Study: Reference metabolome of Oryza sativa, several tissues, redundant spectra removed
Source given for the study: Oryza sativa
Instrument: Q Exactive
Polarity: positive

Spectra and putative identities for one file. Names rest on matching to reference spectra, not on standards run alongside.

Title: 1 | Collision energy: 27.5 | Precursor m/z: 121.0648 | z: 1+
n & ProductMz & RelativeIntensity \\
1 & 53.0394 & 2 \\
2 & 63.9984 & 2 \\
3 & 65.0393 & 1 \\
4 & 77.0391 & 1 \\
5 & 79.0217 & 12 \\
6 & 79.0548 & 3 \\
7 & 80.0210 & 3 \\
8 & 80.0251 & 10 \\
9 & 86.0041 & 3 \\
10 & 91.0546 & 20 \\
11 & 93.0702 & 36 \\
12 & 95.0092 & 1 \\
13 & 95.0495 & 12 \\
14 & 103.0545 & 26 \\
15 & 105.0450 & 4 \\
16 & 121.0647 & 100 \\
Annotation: The ion is C8H9O+. Class: Benzene and substituted derivatives. Estimated probability 1.00.
Fragment ions: 53.0394: C4H5+ (loss of C4H4O); 79.0548: C6H7+ (loss of C2H2O); 80.0251: C5H4O+•; 91.0546: C7H7+ (loss of CH2O); 93.0702: C7H9+ (loss of CO); 95.0495: C6H7O+ (loss of C2H2); 103.0545: C8H7+ (loss of H2O); 121.0647: C8H9O+ precursor

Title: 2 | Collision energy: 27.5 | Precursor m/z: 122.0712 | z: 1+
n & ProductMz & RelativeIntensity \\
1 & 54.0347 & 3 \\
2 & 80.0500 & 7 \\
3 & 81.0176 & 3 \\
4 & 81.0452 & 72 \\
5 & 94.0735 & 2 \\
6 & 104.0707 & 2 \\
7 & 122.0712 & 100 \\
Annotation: The ion is C6H8N3+. Estimated probability 1.00.
Fragment ions: 54.0347: C3H4N+ (loss of C3H4N2); 80.0500: C5H6N+ (loss of CH2N2); 81.0452: C4H5N2+ (loss of C2H3N); 122.0712: C6H8N3+ precursor

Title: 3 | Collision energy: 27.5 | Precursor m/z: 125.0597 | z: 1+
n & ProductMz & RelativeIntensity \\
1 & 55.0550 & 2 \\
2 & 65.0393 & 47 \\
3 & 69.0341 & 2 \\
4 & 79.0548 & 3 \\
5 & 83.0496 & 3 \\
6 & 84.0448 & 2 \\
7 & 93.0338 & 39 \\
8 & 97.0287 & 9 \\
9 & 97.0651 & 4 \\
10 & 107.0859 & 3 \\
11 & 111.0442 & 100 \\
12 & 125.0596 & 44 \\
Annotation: The ion is C7H9O2+. Estimated probability 1.00.
Ranked candidates for C7H8O2 [M+H]+: Guaiacol, COc1ccccc1O: 27%; not listed: 73%
Fragment ions: 65.0393: C5H5+ (loss of C2H4O2); 93.0338: C6H5O+ (loss of CH4O); 97.0287: C5H5O2+ (loss of C2H4); 111.0442: C6H7O2+ (loss of CH2); 125.0596: C7H9O2+ precursor

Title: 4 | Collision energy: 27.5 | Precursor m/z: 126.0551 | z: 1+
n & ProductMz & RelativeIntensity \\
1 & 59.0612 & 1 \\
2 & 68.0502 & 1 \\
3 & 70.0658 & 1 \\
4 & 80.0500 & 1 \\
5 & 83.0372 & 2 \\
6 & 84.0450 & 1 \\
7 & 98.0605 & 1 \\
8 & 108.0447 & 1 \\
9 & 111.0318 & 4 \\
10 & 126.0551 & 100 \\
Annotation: Likely formula C6H7NO2 ([M+H]+, ion C6H8NO2+). Estimated probability 0.96.
Ranked candidates for C6H7NO2 [M+H]+: 3-hydroxy-1-methylpyridin-2-one, Cn1cccc(O)c1=O: 12%; 3-methoxy-1H-pyridin-2-one, COc1ccc[nH]c1=O: 6%; 2-methyl-1,2-dihydropyridine-3,4-dione, CC1NC=CC(=O)C1=O: 4%; 3-hydroxy-1-methylpyridin-4-one, Cn1ccc(=O)c(O)c1: 4%; 4-Hydroxy-3-methoxypyridine, COc1cnccc1O: 4%; not listed: 70%
Fragment ions: 68.0502: C4H6N+ (loss of C2H2O2); 70.0658: C4H8N+ (loss of C2O2); 80.0500: C5H6N+ (loss of CH2O2); 84.0450: C4H6NO+ (loss of C2H2O); 98.0605: C5H8NO+ (loss of CO); 108.0447: C6H6NO+ (loss of H2O); 111.0318: C5H5NO2+•; 126.0551: C6H8NO2+ precursor

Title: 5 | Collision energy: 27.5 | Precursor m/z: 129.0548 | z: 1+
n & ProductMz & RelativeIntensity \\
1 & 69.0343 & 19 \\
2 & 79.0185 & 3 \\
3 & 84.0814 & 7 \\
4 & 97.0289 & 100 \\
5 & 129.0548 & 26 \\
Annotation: The ion is C6H9O3+. Estimated probability 0.98.
Ranked candidates for C6H8O3 [M+H]+: 3-methoxycyclopentane-1,2-dione, COC1CCC(=O)C1=O: 26%; 4-methoxycyclopentane-1,3-dione, COC1CC(=O)CC1=O: 8%; 4-methoxycyclopentane-1,2-dione, COC1CC(=O)C(=O)C1: 7%; methyl 4-hydroxycyclobutene-1-carboxylate, COC(=O)C1=CCC1O: 7%; 2-(methoxymethyl)-2H-furan-5-one, COCC1C=CC(=O)O1: 4%; not listed: 48%
Fragment ions: 69.0343: C4H5O+ (loss of C2H4O2); 97.0289: C5H5O2+ (loss of CH4O); 129.0548: C6H9O3+ precursor

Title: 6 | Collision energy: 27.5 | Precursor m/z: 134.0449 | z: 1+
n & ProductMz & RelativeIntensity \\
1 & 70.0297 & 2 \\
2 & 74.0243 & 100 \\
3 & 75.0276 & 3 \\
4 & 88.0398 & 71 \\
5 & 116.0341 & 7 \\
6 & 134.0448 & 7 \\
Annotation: C4H7NO4, seen as [M+H]+; assigned to Aspartic acid, NC(CC(=O)O)C(=O)O. Estimated probability 0.97.
Ranked candidates for C4H7NO4 [M+H]+: Aspartic acid, NC(CC(=O)O)C(=O)O: 97%; not listed: 3%
Fragment ions: 74.0243: C2H4NO2+ (loss of C2H4O2); 88.0398: C3H6NO2+ (loss of CH2O2); 116.0341: C4H6NO3+ (loss of H2O); 134.0448: C4H8NO4+ precursor

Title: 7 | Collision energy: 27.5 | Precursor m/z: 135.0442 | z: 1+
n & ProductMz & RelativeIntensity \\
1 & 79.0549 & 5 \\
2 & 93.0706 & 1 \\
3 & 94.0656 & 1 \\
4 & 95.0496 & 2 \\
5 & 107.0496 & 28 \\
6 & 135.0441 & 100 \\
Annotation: The ion is C8H7O2+. Estimated probability 1.00.
Ranked candidates: 2-Hydroxyphenylacetic acid, O=C(O)Cc1ccccc1O as [M+H-H2O]+: 27%; Isophthalaldehyde, O=Cc1cccc(C=O)c1 as [M+H]+: 3%; not listed: 70%
Fragment ions: 79.0549: C6H7+ (loss of C2O2); 107.0496: C7H7O+ (loss of CO); 135.0441: C8H7O2+ precursor

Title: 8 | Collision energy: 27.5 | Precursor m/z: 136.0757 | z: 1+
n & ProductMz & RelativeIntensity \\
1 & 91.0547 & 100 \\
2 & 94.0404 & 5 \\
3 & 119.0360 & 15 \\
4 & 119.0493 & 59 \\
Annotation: The ion is C8H10NO+. Estimated probability 1.00.
Fragment ions: 91.0547: C7H7+ (loss of CH3NO); 119.0493: C8H7O+ (loss of NH3)

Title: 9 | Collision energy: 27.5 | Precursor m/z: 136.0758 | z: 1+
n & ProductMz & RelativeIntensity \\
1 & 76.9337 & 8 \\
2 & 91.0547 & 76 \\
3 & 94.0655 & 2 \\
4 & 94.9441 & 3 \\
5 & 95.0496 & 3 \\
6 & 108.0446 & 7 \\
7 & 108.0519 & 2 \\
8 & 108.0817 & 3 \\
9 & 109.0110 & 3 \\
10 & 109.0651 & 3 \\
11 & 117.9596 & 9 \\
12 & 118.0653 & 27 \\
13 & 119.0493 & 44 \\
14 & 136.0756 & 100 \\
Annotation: The ion is C8H10NO+. Estimated probability 1.00.
Fragment ions: 91.0547: C7H7+ (loss of CH3NO); 108.0446: C6H6NO+ (loss of C2H4); 118.0653: C8H8N+ (loss of H2O); 119.0493: C8H7O+ (loss of NH3); 136.0756: C8H10NO+ precursor

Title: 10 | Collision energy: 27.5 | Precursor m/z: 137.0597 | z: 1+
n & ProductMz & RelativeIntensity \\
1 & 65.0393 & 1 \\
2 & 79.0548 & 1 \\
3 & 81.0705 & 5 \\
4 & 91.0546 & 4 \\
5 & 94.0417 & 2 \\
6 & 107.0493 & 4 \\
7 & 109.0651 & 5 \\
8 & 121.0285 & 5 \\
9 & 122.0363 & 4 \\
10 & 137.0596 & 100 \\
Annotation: The ion is C8H9O2+. Class: Benzene and substituted derivatives. Estimated probability 1.00.
Fragment ions: 65.0393: C5H5+ (loss of C3H4O2); 79.0548: C6H7+ (loss of C2H2O2); 81.0705: C6H9+ (loss of C2O2); 91.0546: C7H7+ (loss of CH2O2); 94.0417: C6H6O+•; 107.0493: C7H7O+ (loss of CH2O); 109.0651: C7H9O+ (loss of CO); 121.0285: C7H5O2+ (loss of CH4); 122.0363: C7H6O2+•; 137.0596: C8H9O2+ precursor

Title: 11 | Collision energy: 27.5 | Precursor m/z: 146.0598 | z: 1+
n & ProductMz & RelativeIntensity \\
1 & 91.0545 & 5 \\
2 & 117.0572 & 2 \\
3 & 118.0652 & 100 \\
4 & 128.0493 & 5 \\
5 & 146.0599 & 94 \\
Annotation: The ion is C9H8NO+. Estimated probability 1.00.
Fragment ions: 91.0545: C7H7+ (loss of C2HNO); 118.0652: C8H8N+ (loss of CO); 128.0493: C9H6N+ (loss of H2O); 146.0599: C9H8NO+ precursor

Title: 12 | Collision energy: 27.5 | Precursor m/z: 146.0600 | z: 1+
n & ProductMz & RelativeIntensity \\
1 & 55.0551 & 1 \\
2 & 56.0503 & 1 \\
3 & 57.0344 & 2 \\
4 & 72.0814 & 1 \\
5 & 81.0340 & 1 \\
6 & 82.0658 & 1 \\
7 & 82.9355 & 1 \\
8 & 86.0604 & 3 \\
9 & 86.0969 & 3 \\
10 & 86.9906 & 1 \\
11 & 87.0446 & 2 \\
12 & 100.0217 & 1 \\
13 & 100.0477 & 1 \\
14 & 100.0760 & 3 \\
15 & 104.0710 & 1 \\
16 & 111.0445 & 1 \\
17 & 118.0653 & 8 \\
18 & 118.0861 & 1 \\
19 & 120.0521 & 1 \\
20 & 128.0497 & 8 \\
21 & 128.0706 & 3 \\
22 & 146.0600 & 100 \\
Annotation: The ion is C9H8NO+. Estimated probability 0.95.
Fragment ions: 57.0344: C3H5O+ (loss of C6H3N); 81.0340: C5H5O+ (loss of C4H3N); 118.0653: C8H8N+ (loss of CO); 128.0497: C9H6N+ (loss of H2O); 146.0600: C9H8NO+ precursor

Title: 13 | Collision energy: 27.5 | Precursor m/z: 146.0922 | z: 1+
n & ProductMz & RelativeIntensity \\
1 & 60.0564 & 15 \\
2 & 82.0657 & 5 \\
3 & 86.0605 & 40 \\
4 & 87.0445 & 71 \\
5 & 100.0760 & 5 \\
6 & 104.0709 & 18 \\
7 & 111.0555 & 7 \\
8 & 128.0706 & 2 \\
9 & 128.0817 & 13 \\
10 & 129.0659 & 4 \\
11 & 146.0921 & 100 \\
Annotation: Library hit: 4-guanidinobutanoic acid; C5H11N3O2; [M+H]+; N=C(N)NCCCC(=O)O. (Organic acids and derivatives / Carboxylic acids and derivatives).
Fragment ions: 86.0605: C4H8NO+ (loss of CH4N2O); 87.0445: C4H7O2+ (loss of CH5N3); 104.0709: C4H10NO2+ (loss of CH2N2); 111.0555: C5H7N2O+ (loss of H2O + NH3); 128.0817: C5H10N3O+ (loss of H2O); 129.0659: C5H9N2O2+ (loss of NH3); 146.0921: C5H12N3O2+ precursor

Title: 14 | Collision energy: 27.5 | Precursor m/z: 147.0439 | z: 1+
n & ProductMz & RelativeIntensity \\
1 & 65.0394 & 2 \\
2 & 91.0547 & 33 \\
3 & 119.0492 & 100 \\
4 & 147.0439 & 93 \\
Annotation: The ion is C9H7O2+. Estimated probability 1.00.
Fragment ions: 91.0547: C7H7+ (loss of C2O2); 119.0492: C8H7O+ (loss of CO); 147.0439: C9H7O2+ precursor

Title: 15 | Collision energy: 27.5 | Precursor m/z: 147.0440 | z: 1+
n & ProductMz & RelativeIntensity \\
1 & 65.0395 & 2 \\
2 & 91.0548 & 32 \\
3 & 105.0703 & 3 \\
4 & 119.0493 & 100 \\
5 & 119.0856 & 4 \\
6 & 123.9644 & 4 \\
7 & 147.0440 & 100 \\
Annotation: The ion is C9H7O2+. Estimated probability 1.00.
Fragment ions: 91.0548: C7H7+ (loss of C2O2); 119.0493: C8H7O+ (loss of CO); 147.0440: C9H7O2+ precursor

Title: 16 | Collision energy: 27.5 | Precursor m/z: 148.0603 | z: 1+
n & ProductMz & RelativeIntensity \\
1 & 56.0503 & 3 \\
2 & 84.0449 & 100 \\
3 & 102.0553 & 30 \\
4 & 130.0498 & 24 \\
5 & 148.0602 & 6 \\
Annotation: [M+H]+ of glutamic acid (C5H9NO4); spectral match. NC(CCC(=O)O)C(=O)O.
Fragment ions: 56.0503: C3H6N+ (loss of C2H4O4); 84.0449: C4H6NO+ (loss of CH2O2 + H2O); 102.0553: C4H8NO2+ (loss of CH2O2); 130.0498: C5H8NO3+ (loss of H2O); 148.0602: C5H10NO4+ precursor

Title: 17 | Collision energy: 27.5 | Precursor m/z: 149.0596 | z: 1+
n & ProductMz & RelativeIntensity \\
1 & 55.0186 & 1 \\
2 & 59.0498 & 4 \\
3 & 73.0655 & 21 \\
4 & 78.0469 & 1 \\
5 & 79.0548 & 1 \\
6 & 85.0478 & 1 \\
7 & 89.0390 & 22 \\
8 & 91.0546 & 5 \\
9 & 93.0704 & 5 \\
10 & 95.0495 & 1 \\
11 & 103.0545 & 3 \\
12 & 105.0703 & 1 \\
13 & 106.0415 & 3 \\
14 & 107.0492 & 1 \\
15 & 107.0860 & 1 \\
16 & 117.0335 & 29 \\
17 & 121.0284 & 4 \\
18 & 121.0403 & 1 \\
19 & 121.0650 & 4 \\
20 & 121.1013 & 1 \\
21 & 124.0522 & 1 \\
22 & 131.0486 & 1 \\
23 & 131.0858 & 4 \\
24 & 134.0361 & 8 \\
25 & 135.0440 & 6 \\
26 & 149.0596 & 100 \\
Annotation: The ion is C9H9O2+. Estimated probability 1.00.
Fragment ions: 55.0186: C3H3O+ (loss of C6H6O); 89.0390: C7H5+ (loss of C2H4O2); 91.0546: C7H7+ (loss of C2H2O2); 93.0704: C7H9+ (loss of C2O2); 95.0495: C6H7O+ (loss of C3H2O); 103.0545: C8H7+ (loss of CH2O2); 106.0415: C7H6O+•; 117.0335: C8H5O+ (loss of CH4O); 121.0284: C7H5O2+ (loss of C2H4); 121.0650: C8H9O+ (loss of CO); 134.0361: C8H6O2+•; 135.0440: C8H7O2+ (loss of CH2); 149.0596: C9H9O2+ precursor

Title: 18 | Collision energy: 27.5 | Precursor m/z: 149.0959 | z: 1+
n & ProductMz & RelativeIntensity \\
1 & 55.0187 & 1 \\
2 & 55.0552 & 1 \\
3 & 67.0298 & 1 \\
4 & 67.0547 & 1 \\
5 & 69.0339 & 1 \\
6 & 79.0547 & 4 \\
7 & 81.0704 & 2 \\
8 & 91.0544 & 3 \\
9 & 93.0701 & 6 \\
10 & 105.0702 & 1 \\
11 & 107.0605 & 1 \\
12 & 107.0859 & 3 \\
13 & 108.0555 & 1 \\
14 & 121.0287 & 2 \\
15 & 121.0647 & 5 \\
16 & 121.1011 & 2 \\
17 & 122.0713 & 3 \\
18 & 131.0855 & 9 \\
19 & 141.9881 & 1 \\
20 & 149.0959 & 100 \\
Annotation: The ion is C10H13O+. Estimated probability 1.00.
Fragment ions: 55.0187: C3H3O+ (loss of C7H10); 55.0552: C4H7+ (loss of C6H6O); 67.0547: C5H7+ (loss of C5H6O); 69.0339: C4H5O+ (loss of C6H8); 79.0547: C6H7+ (loss of C4H6O); 81.0704: C6H9+ (loss of C4H4O); 91.0544: C7H7+ (loss of C3H6O); 93.0701: C7H9+ (loss of C3H4O); 105.0702: C8H9+ (loss of C2H4O); 107.0859: C8H11+ (loss of C2H2O); 121.0647: C8H9O+ (loss of C2H4); 121.1011: C9H13+ (loss of CO); 131.0855: C10H11+ (loss of H2O); 149.0959: C10H13O+ precursor

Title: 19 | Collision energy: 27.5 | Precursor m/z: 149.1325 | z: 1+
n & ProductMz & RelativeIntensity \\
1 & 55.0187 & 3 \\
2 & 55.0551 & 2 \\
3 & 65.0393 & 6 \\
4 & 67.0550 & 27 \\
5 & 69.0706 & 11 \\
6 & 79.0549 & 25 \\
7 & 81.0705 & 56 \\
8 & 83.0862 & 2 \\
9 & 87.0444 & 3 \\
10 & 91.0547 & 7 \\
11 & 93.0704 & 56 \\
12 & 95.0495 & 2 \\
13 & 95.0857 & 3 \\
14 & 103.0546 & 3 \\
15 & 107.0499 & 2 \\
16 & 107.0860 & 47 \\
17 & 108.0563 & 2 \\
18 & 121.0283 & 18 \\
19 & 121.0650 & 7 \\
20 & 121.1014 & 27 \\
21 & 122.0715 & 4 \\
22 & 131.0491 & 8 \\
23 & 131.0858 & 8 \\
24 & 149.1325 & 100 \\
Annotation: The ion is C11H17+. Estimated probability 1.00.
Fragment ions: 55.0551: C4H7+ (loss of C7H10); 65.0393: C5H5+ (loss of C6H12); 67.0550: C5H7+ (loss of C6H10); 69.0706: C5H9+ (loss of C6H8); 79.0549: C6H7+ (loss of C5H10); 81.0705: C6H9+ (loss of C5H8); 91.0547: C7H7+ (loss of C4H10); 93.0704: C7H9+ (loss of C4H8); 95.0857: C7H11+ (loss of C4H6); 107.0860: C8H11+ (loss of C3H6); 121.1014: C9H13+ (loss of C2H4); 149.1325: C11H17+ precursor

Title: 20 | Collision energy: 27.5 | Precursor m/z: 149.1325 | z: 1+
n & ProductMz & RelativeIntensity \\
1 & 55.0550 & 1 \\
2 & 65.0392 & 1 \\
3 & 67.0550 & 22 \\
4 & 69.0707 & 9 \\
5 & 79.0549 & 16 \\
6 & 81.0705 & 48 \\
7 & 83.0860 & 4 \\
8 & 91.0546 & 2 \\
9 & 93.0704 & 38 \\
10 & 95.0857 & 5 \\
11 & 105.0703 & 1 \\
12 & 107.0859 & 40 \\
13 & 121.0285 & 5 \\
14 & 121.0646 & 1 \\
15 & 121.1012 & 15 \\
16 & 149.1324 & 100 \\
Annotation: The ion is C11H17+. Estimated probability 1.00.
Fragment ions: 67.0550: C5H7+ (loss of C6H10); 69.0707: C5H9+ (loss of C6H8); 79.0549: C6H7+ (loss of C5H10); 81.0705: C6H9+ (loss of C5H8); 83.0860: C6H11+ (loss of C5H6); 93.0704: C7H9+ (loss of C4H8); 95.0857: C7H11+ (loss of C4H6); 107.0859: C8H11+ (loss of C3H6); 121.1012: C9H13+ (loss of C2H4); 149.1324: C11H17+ precursor

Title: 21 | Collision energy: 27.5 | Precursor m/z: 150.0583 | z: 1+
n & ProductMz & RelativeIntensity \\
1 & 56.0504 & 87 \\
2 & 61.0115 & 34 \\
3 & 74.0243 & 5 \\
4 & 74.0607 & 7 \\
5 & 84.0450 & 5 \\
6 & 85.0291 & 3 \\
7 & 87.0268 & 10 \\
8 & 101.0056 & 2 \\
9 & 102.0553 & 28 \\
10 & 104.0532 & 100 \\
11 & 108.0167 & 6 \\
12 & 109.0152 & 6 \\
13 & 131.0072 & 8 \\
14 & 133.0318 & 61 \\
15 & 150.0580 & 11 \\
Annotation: Neutral formula C5H11NO2S ([M+H]+); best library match Methionine, SMILES CSCCC(N)C(=O)O.
Fragment ions: 56.0504: C3H6N+ (loss of C2H6O2S); 61.0115: C2H5S+ (loss of C3H7NO2); 74.0243: C2H4NO2+ (loss of C3H8S); 74.0607: C3H8NO+ (loss of C2H4OS); 84.0450: C4H6NO+ (loss of CH6OS); 85.0291: C4H5O2+ (loss of CH7NS); 87.0268: C4H7S+ (loss of CH5NO2); 102.0553: C4H8NO2+ (loss of CH4S); 104.0532: C4H10NS+ (loss of CH2O2); 133.0318: C5H9O2S+ (loss of NH3); 150.0580: C5H12NO2S+ precursor

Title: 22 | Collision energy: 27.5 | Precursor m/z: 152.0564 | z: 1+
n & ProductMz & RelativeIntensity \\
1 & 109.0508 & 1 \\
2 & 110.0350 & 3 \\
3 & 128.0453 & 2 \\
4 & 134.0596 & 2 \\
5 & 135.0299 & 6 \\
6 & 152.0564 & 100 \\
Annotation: The ion is C5H6N5O+. Estimated probability 1.00.
Fragment ions: 109.0508: C4H5N4+ (loss of HNCO); 110.0350: C4H4N3O+ (loss of CH2N2); 135.0299: C5H3N4O+ (loss of NH3); 152.0564: C5H6N5O+ precursor
